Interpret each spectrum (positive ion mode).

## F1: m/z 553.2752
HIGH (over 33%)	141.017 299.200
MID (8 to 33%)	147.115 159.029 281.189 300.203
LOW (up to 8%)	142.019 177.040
No annotation. Observed at 4.9 min.

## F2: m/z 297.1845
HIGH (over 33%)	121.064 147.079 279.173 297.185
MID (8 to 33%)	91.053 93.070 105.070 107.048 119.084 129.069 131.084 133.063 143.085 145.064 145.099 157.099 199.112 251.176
No confident match or formula. Observed at 4.9 min.

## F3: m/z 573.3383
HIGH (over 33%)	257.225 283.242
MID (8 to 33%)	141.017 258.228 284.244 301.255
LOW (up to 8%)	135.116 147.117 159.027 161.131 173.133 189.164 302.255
Unassigned. Observed at 4.7 min.

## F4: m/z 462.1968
HIGH (over 33%)	209.116 [C12H17O3+] 251.128
MID (8 to 33%)	210.120
LOW (up to 8%)	252.129
Composition C20H32NO11+; not identified further. Observed at 4.7 min.

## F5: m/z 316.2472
HIGH (over 33%)	85.027 [C4H5O2+]
MID (8 to 33%)	137.133 141.068 [C11H9+] 144.100 [C7H14NO2+] 169.063 257.173 [C14H25O4+] 316.247 [precursor]
LOW (up to 8%)	95.086 116.995 135.076 149.058 [C9H9O2+] 197.057 199.072 227.071 255.160 258.182
Fragments are those of a acylcarnitine. Mass fits CAR 10:0, C17H33NO4, as [M+H]+. Branching and the place of the chain on the backbone are not determined. Observed at 4.6 min.

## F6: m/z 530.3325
HIGH (over 33%)	255.210 [C19H27+] 256.211 257.224 [C19H29+] 273.221 [C19H29O+] 283.240 [C21H31+]
MID (8 to 33%)	141.017 [C6H5O4+] 147.117 161.131 [C12H17+] 173.132 [C13H17+] 215.179 274.224 301.251 [C21H33O+]
LOW (up to 8%)	135.117 149.132 [C11H17+] 199.146 [C15H19+] 258.232 284.246 302.256
Likely formula C27H44O9 ([M+NH4]+, ion C27H48NO9+). Class: Steroids and steroid derivatives. Observed at 4.7 min.

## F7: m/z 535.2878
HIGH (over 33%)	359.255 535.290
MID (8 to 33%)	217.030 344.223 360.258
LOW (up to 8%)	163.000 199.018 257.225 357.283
No confident match or formula. Observed at 4.7 min.

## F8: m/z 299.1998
HIGH (over 33%)	81.033 [C5H5O+] 131.084 [C10H11+] 145.100 [C11H13+] 149.095 [C10H13O+] 157.100 [C12H13+] 187.147 [C14H19+] 199.148 [C15H19+] 281.189 [C20H25O+] 299.200 [precursor]
MID (8 to 33%)	91.053 [C7H7+] 93.068 [C7H9+] 105.069 [C8H9+] 121.063 [C8H9O+] 143.085 [C11H11+] 147.078 [C10H11O+] 159.116 [C12H15+] 197.133 221.131 [C17H17+]
Composition C20H27O2+; not identified further. Observed at 4.9 min.

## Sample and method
Organism: Homo sapiens
Acquired on: maXis
Sample: treatment: storage in freezer for 3 months; material: urine
Dataset: Urine Storage Study 5.16.22
